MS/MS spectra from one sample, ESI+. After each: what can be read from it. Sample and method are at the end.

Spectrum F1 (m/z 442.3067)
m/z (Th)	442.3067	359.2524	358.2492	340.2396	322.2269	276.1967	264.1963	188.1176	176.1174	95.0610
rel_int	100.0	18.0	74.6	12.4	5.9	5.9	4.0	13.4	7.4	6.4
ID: Ion C26H40N3O3+, likely [M+H]+ of C26H39N3O3; structure open. tR 8.4 min.
Annotated peaks: 442.3067 C26H40N3O3+ precursor; 358.2492 C21H32N3O2+ loss of C5H8O; 340.2396 C21H30N3O+ loss of C5H10O2; 322.2269 C21H28N3+ loss of C5H12O3; 276.1967 C17H26NO2+ loss of C9H14N2O; 264.1963 C16H26NO2+ loss of C10H14N2O; 95.0610 C5H7N2+

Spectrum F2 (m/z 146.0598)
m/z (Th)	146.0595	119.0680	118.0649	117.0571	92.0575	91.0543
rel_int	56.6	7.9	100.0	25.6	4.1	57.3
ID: Composition C9H8NO+; not identified further. tR 5.0 min.
Annotated peaks: 146.0595 C9H8NO+ precursor; 118.0649 C8H8N+ loss of CO; 117.0571 C8H7N+•; 91.0543 C7H7+ loss of C2HNO

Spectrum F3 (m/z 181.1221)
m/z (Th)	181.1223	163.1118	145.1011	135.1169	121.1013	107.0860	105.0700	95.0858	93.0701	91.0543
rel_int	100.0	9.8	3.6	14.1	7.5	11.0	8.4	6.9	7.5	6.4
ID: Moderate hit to Dihydroactinidiolide, CC1(C)CCCC2(C)OC(=O)C=C12; C11H16O2 as [M+H]+. The formula is firmer than the structure. Compound class: Organoheterocyclic compounds > Benzofurans. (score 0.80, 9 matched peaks). tR 7.1 min.
Annotated peaks: 181.1223 C11H17O2+ precursor; 163.1118 C11H15O+ loss of H2O; 145.1011 C11H13+ loss of 2 H2O; 135.1169 C10H15+ loss of CH2O2; 121.1013 C9H13+ loss of C2H4O2; 107.0860 C8H11+ loss of C3H6O2; 105.0700 C8H9+ loss of C3H8O2; 95.0858 C7H11+ loss of C4H6O2; 93.0701 C7H9+ loss of C4H8O2; 91.0543 C7H7+ loss of C4H10O2

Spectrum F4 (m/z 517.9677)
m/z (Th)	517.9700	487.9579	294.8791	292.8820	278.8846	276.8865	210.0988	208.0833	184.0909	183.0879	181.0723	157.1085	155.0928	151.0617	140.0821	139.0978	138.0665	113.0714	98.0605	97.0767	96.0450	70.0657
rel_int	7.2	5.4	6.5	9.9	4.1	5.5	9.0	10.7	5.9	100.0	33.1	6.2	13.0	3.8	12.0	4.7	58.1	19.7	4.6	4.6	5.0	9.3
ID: Ion C16H18Br2N5O5+, likely [M+H]+ of C16H17Br2N5O5; structure open. tR 5.5 min.
Annotated peaks: 517.9700 C16H18Br2N5O5+ precursor; 487.9579 C15H16Br2N5O4+ loss of CH2O; 292.8820 C8H7Br2O2+; 210.0988 C8H12N5O2+; 208.0833 C8H10N5O2+; 183.0879 C7H11N4O2+; 181.0723 C7H9N4O2+; 157.1085 C6H13N4O+; 155.0928 C6H11N4O+; 140.0821 C6H10N3O+; 139.0978 C6H11N4+; 138.0665 C6H8N3O+; 113.0714 C5H9N2O+; 98.0605 C5H8NO+; 97.0767 C5H9N2+; 96.0450 C5H6NO+; 70.0657 C4H8N+
Candidates for C16H17Br2N5O5 [M+H]+, with the chance of each: 0.15 COC1=C(Br)C(=O)C2(C=C1Br)CC(C(=O)NCCCC1NC(N)=NC1=O)=NO2 (in silico); 0.85 other

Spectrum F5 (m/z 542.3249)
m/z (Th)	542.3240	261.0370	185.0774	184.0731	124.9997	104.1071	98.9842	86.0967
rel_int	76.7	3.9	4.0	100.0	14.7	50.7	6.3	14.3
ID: Level 3: LPC 20:5 | C28H48NO7P | [M+H]+. The chain is known only by its carbons and double bonds. tR 8.9 min.
Annotated peaks: 542.3240 C28H49NO7P+ precursor; 184.0731 C5H15NO4P+; 124.9997 C2H6O4P+; 104.1071 C5H14NO+; 98.9842 H4O4P+; 86.0967 C5H12N+

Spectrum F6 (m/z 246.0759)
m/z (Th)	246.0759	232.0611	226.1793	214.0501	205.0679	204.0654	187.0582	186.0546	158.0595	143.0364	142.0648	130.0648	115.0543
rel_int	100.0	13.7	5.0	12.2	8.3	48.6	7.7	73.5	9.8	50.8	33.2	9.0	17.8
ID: Ion C13H12NO4+, likely [M+H]+ of C13H11NO4; structure open. tR 7.1 min.
Annotated peaks: 246.0759 C13H12NO4+ precursor; 232.0611 C12H10NO4+ loss of CH2; 214.0501 C12H8NO3+ loss of CH4O; 204.0654 C11H10NO3+ loss of C2H2O; 186.0546 C11H8NO2+ loss of C2H4O2; 158.0595 C10H8NO+ loss of C3H4O3; 143.0364 C9H5NO+•; 142.0648 C10H8N+ loss of C3H4O4; 130.0648 C9H8N+ loss of C4H4O4; 115.0543 C9H7+ loss of C4H5NO4
Candidates for C13H11NO4 [M+H]+, with the chance of each: 0.13 dimethyl quinoline-2,3-dicarboxylate, COC(=O)c1cc2ccccc2nc1C(=O)OC; 0.87 other

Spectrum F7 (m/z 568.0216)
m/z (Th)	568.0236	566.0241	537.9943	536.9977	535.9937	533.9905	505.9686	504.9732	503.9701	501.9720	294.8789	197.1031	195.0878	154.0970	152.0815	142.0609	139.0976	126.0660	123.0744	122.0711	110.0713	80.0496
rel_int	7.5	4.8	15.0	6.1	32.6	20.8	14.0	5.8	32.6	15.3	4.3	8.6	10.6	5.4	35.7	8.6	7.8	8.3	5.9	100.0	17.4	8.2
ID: Level 4: C23H12BrF2N7O4 | [M+H]+. tR 6.0 min.
Annotated peaks: 568.0236 C23H13BrF2N7O4+ precursor; 535.9937 C22H9BrF2N7O3+ loss of CH4O; 533.9905 C23H9BrF2N6O3+•; 80.0496 C5H6N+

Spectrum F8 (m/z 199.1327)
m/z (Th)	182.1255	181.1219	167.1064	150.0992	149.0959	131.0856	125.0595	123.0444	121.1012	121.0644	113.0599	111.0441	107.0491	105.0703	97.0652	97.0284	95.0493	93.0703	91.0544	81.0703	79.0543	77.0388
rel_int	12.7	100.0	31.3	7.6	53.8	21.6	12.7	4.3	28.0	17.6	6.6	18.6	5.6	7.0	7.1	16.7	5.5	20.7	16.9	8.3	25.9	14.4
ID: Composition C11H19O3+; not identified further. tR 8.5 min.
Annotated peaks: 181.1219 C11H17O2+ loss of H2O; 167.1064 C10H15O2+ loss of CH4O; 149.0959 C10H13O+ loss of CH6O2; 131.0856 C10H11+ loss of CH8O3; 125.0595 C7H9O2+ loss of C4H10O; 121.1012 C9H13+ loss of C2H6O3; 121.0644 C8H9O+ loss of C3H10O2; 113.0599 C6H9O2+ loss of C5H10O; 111.0441 C6H7O2+ loss of C5H12O; 107.0491 C7H7O+ loss of C4H12O2; 105.0703 C8H9+ loss of C3H10O3; 97.0652 C6H9O+ loss of C5H10O2; 97.0284 C5H5O2+ loss of C6H14O; 95.0493 C6H7O+ loss of C5H12O2; 93.0703 C7H9+ loss of C4H10O3; 91.0544 C7H7+ loss of C4H12O3; 81.0703 C6H9+ loss of C5H10O3; 79.0543 C6H7+ loss of C5H12O3; 77.0388 C6H5+ loss of C5H14O3

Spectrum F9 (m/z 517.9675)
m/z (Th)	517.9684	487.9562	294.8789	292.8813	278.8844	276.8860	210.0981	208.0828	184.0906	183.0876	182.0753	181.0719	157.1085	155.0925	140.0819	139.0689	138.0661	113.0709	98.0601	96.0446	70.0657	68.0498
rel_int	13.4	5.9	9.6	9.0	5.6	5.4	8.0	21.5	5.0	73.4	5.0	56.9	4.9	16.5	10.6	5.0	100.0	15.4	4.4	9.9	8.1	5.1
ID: Ion C16H18Br2N5O5+, likely [M+H]+ of C16H17Br2N5O5; structure open. tR 5.6 min.
Annotated peaks: 517.9684 C16H18Br2N5O5+ precursor; 487.9562 C15H16Br2N5O4+ loss of CH2O; 292.8813 C8H7Br2O2+; 210.0981 C8H12N5O2+; 208.0828 C8H10N5O2+; 183.0876 C7H11N4O2+; 181.0719 C7H9N4O2+; 157.1085 C6H13N4O+; 155.0925 C6H11N4O+; 140.0819 C6H10N3O+; 138.0661 C6H8N3O+; 113.0709 C5H9N2O+; 98.0601 C5H8NO+; 96.0446 C5H6NO+; 70.0657 C4H8N+; 68.0498 C4H6N+
Candidates for C16H17Br2N5O5 [M+H]+, with the chance of each: 0.15 COC1=C(Br)C(=O)C2(C=C1Br)CC(C(=O)NCCCC1NC(N)=NC1=O)=NO2 (in silico); 0.85 other

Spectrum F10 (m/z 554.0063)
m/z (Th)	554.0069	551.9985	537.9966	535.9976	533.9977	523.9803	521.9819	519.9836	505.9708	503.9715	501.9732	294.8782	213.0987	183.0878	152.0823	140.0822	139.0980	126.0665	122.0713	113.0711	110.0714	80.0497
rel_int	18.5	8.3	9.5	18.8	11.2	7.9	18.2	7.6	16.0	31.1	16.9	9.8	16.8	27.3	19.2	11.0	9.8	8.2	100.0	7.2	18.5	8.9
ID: Level 4: C18H13BrFN7O8 | [M+H]+. tR 5.5 min.
Annotated peaks: 554.0069 C18H14BrFN7O8+ precursor; 535.9976 C18H12BrFN7O7+ loss of H2O; 521.9819 C17H10BrFN7O7+ loss of CH4O; 519.9836 C17H11BrN7O8+ loss of CH3F; 505.9708 C16H9BrN7O8+ loss of C2H5F; 503.9715 C17H8BrFN7O6+ loss of CH6O2; 501.9732 C17H9BrN7O7+ loss of CH5FO; 152.0823 C7H10N3O+; 140.0822 C6H10N3O+; 126.0665 C5H8N3O+; 122.0713 C6H8N3+; 113.0711 C5H9N2O+; 110.0714 C5H8N3+; 80.0497 C5H6N+

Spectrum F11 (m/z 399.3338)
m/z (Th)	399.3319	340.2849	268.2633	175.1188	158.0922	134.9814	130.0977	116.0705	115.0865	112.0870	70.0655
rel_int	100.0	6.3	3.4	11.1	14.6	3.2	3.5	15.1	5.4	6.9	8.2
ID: Ion C21H43N4O3+, likely [M+H]+ of C21H42N4O3; structure open. Class: Carboxylic acids and derivatives. tR 8.9 min.
Annotated peaks: 399.3319 C21H43N4O3+ precursor; 340.2849 C20H38NO3+ loss of CH5N3; 268.2633 C17H34NO+ loss of C4H9N3O2; 175.1188 C6H15N4O2+; 158.0922 C6H12N3O2+; 130.0977 C5H12N3O+; 116.0705 C5H10NO2+; 115.0865 C5H11N2O+; 112.0870 C5H10N3+; 70.0655 C4H8N+

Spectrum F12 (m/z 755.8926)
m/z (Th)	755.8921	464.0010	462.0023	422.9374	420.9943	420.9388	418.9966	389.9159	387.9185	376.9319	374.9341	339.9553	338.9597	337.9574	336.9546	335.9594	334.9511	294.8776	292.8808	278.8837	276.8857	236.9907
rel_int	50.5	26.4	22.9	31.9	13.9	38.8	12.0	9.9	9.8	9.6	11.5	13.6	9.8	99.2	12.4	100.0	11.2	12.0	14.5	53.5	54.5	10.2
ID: No confident match or formula. tR 7.3 min.

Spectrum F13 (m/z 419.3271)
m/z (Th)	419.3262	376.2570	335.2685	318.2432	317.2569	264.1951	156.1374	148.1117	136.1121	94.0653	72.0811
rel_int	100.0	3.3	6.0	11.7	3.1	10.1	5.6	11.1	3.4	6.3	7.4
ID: Composition C25H43N2O3+; not identified further. tR 8.4 min.
Annotated peaks: 419.3262 C25H43N2O3+ precursor; 335.2685 C20H35N2O2+ loss of C5H8O; 318.2432 C20H32NO2+ loss of C5H11NO; 264.1951 C16H26NO2+ loss of C9H17NO; 148.1117 C10H14N+; 136.1121 C9H14N+; 94.0653 C6H8N+; 72.0811 C4H10N+

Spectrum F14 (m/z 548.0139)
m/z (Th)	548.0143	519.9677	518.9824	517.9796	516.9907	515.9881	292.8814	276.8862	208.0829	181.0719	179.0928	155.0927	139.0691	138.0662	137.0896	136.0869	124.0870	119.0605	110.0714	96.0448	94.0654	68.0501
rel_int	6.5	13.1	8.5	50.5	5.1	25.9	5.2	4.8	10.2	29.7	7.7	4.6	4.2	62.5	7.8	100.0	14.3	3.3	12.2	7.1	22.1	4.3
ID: Ion C18H24Br2N5O5+, likely [M+H]+ of C18H23Br2N5O5; structure open. tR 5.9 min.
Annotated peaks: 548.0143 C18H24Br2N5O5+ precursor; 517.9796 C17H20Br2N4O5+•; 515.9881 C17H20Br2N5O4+ loss of CH4O; 208.0829 C8H10N5O2+; 181.0719 C7H9N4O2+; 155.0927 C6H11N4O+; 138.0662 C6H8N3O+; 136.0869 C7H10N3+; 124.0870 C6H10N3+; 110.0714 C5H8N3+; 96.0448 C5H6NO+; 94.0654 C6H8N+; 68.0501 C4H6N+

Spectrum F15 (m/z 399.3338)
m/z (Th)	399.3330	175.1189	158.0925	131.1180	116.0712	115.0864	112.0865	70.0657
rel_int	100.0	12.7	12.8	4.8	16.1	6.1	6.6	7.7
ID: Ion C21H43N4O3+, likely [M+H]+ of C21H42N4O3; structure open. Class: Carboxylic acids and derivatives. tR 8.9 min.
Annotated peaks: 399.3330 C21H43N4O3+ precursor; 175.1189 C6H15N4O2+; 158.0925 C6H12N3O2+; 131.1180 C6H15N2O+; 116.0712 C5H10NO2+; 115.0864 C5H11N2O+; 112.0865 C5H10N3+; 70.0657 C4H8N+

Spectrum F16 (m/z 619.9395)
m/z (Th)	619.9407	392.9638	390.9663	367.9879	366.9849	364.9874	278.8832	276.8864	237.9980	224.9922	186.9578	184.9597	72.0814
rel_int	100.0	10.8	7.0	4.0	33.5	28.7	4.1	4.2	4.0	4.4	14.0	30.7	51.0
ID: Ion C21H25Br3N3O4+, likely [M+H]+ of C21H24Br3N3O4; structure open. Class: Phenol ethers. tR 6.7 min.
Annotated peaks: 619.9407 C21H25Br3N3O4+ precursor; 390.9663 C13H17Br2N2O2+; 364.9874 C12H19Br2N2O+; 237.9980 C9H9BrN3+; 224.9922 C10H10BrO+; 184.9597 C7H6BrO+; 72.0814 C4H10N+
Candidates for C21H24Br3N3O4 [M+H]+, with the chance of each: 0.45 CNCCCOc1c(Br)cc(CCNC(=O)C(Cc2ccc(O)c(Br)c2)=NO)cc1Br; 0.06 NCCCCOc1c(Br)cc(CCNC(=O)C(Cc2ccc(O)c(Br)c2)=NO)cc1Br (in silico); 0.49 other

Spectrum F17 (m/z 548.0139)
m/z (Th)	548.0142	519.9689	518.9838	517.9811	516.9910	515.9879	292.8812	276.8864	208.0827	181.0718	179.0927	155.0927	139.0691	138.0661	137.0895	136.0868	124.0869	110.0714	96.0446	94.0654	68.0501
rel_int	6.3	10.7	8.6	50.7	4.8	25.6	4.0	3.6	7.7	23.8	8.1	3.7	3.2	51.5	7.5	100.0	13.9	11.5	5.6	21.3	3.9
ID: Ion C18H24Br2N5O5+, likely [M+H]+ of C18H23Br2N5O5; structure open. tR 5.9 min.
Annotated peaks: 548.0142 C18H24Br2N5O5+ precursor; 517.9811 C17H20Br2N4O5+•; 515.9879 C17H20Br2N5O4+ loss of CH4O; 208.0827 C8H10N5O2+; 181.0718 C7H9N4O2+; 138.0661 C6H8N3O+; 136.0868 C7H10N3+; 124.0869 C6H10N3+; 110.0714 C5H8N3+; 96.0446 C5H6NO+; 94.0654 C6H8N+

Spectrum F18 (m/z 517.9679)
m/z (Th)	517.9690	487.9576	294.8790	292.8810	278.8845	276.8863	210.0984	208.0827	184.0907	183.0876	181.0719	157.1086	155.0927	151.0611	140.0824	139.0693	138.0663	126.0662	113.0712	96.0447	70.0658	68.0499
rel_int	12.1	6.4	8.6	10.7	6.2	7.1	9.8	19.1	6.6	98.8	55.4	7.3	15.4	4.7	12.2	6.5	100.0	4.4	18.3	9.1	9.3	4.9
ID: Ion C16H18Br2N5O5+, likely [M+H]+ of C16H17Br2N5O5; structure open. tR 5.5 min.
Annotated peaks: 517.9690 C16H18Br2N5O5+ precursor; 487.9576 C15H16Br2N5O4+ loss of CH2O; 292.8810 C8H7Br2O2+; 210.0984 C8H12N5O2+; 208.0827 C8H10N5O2+; 183.0876 C7H11N4O2+; 181.0719 C7H9N4O2+; 157.1086 C6H13N4O+; 155.0927 C6H11N4O+; 140.0824 C6H10N3O+; 138.0663 C6H8N3O+; 126.0662 C5H8N3O+; 113.0712 C5H9N2O+; 96.0447 C5H6NO+; 70.0658 C4H8N+; 68.0499 C4H6N+
Candidates for C16H17Br2N5O5 [M+H]+, with the chance of each: 0.15 COC1=C(Br)C(=O)C2(C=C1Br)CC(C(=O)NCCCC1NC(N)=NC1=O)=NO2 (in silico); 0.85 other

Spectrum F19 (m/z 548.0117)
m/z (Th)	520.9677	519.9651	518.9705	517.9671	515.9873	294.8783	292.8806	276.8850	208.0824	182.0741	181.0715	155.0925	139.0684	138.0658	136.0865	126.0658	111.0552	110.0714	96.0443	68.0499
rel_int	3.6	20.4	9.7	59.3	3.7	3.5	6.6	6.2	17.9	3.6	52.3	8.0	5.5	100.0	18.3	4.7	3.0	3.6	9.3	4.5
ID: Ion C18H24Br2N5O5+, likely [M+H]+ of C18H23Br2N5O5; structure open. tR 5.8 min.
Annotated peaks: 517.9671 C16H18Br2N5O5+ loss of C2H6; 208.0824 C8H10N5O2+; 181.0715 C7H9N4O2+; 155.0925 C6H11N4O+; 138.0658 C6H8N3O+; 136.0865 C7H10N3+; 126.0658 C5H8N3O+; 96.0443 C5H6NO+; 68.0499 C4H6N+

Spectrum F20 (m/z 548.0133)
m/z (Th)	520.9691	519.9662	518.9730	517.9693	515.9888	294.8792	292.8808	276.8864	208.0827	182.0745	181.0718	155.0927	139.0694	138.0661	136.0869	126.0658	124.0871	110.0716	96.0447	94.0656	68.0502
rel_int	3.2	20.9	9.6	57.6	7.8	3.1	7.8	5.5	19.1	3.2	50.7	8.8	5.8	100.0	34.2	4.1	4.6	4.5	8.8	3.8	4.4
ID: Ion C18H24Br2N5O5+, likely [M+H]+ of C18H23Br2N5O5; structure open. tR 5.8 min.
Annotated peaks: 517.9693 C16H18Br2N5O5+ loss of C2H6; 515.9888 C17H20Br2N5O4+ loss of CH4O; 208.0827 C8H10N5O2+; 181.0718 C7H9N4O2+; 155.0927 C6H11N4O+; 138.0661 C6H8N3O+; 136.0869 C7H10N3+; 126.0658 C5H8N3O+; 124.0871 C6H10N3+; 110.0716 C5H8N3+; 96.0447 C5H6NO+; 68.0502 C4H6N+

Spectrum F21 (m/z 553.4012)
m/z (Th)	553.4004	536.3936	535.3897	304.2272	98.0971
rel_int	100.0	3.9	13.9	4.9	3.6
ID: Composition C34H53N2O4+; not identified further. tR 8.1 min.
Annotated peaks: 553.4004 C34H53N2O4+ precursor; 535.3897 C34H51N2O3+ loss of H2O; 304.2272 C19H30NO2+; 98.0971 C6H12N+
Candidates for C34H52N2O4 [M+H]+, with the chance of each: 0.33 CCCCCCOc1ccc(C(CCCCCCCCC(=NO)c2ccc(OCCCCCC)cc2)=NO)cc1; 0.03 CC(=O)OC1C(O)C=CC=CCC=CCCCN2CC3CC4C(C=O)CCCCCCCCCN5CCC3C12C45 (in silico); 0.64 other

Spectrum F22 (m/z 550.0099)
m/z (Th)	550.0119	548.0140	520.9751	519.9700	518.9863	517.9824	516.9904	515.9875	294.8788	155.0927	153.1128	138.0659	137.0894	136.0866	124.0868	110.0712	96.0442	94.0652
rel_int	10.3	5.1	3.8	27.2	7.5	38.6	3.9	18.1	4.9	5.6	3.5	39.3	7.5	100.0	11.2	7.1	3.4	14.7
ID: Level 4: C20H12BrF3N7O4+. tR 7.0 min.
Annotated peaks: 550.0119 C20H12BrF3N7O4+ precursor; 517.9824 C19H8BrF3N7O3+ loss of CH4O; 515.9875 C19H9BrF2N7O4+ loss of CH3F; 138.0659 C6H8N3O+; 110.0712 C5H8N3+; 94.0652 C6H8N+

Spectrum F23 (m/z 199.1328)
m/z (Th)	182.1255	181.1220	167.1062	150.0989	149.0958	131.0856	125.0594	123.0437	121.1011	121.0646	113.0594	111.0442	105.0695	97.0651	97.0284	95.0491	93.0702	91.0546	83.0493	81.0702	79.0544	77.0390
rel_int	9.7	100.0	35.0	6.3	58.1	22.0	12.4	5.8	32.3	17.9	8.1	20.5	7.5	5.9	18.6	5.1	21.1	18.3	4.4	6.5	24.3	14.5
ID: Composition C11H19O3+; not identified further. tR 8.5 min.
Annotated peaks: 181.1220 C11H17O2+ loss of H2O; 167.1062 C10H15O2+ loss of CH4O; 149.0958 C10H13O+ loss of CH6O2; 131.0856 C10H11+ loss of CH8O3; 125.0594 C7H9O2+ loss of C4H10O; 121.1011 C9H13+ loss of C2H6O3; 121.0646 C8H9O+ loss of C3H10O2; 113.0594 C6H9O2+ loss of C5H10O; 111.0442 C6H7O2+ loss of C5H12O; 105.0695 C8H9+ loss of C3H10O3; 97.0651 C6H9O+ loss of C5H10O2; 97.0284 C5H5O2+ loss of C6H14O; 95.0491 C6H7O+ loss of C5H12O2; 93.0702 C7H9+ loss of C4H10O3; 91.0546 C7H7+ loss of C4H12O3; 83.0493 C5H7O+ loss of C6H12O2; 81.0702 C6H9+ loss of C5H10O3; 79.0544 C6H7+ loss of C5H12O3; 77.0390 C6H5+ loss of C5H14O3

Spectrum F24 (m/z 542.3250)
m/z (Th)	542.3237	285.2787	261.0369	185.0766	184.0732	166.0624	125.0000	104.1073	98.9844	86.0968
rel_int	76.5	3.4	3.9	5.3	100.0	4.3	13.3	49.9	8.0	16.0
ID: Level 3: LPC 20:5 | C28H48NO7P | [M+H]+. tR 8.8 min.
Annotated peaks: 542.3237 C28H49NO7P+ precursor; 184.0732 C5H15NO4P+; 166.0624 C5H13NO3P+; 125.0000 C2H6O4P+; 104.1073 C5H14NO+; 98.9844 H4O4P+; 86.0968 C5H12N+

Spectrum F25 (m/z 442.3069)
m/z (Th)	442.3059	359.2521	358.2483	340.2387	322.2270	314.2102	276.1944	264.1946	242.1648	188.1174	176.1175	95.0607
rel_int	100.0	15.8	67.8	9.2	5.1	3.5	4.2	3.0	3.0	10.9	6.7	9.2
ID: Ion C26H40N3O3+, likely [M+H]+ of C26H39N3O3; structure open. tR 8.4 min.
Annotated peaks: 442.3059 C26H40N3O3+ precursor; 358.2483 C21H32N3O2+ loss of C5H8O; 340.2387 C21H30N3O+ loss of C5H10O2; 322.2270 C21H28N3+ loss of C5H12O3; 242.1648 C15H20N3+; 95.0607 C5H7N2+

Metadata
Species: Verongula (sponge)
Sample metadata: material: frozen sponge tissue; method: C18 reversed phase, positive ESI, Bruker ImpactII Qq-TOF; extract: dichloromethane-methanol (1:1)
Dataset: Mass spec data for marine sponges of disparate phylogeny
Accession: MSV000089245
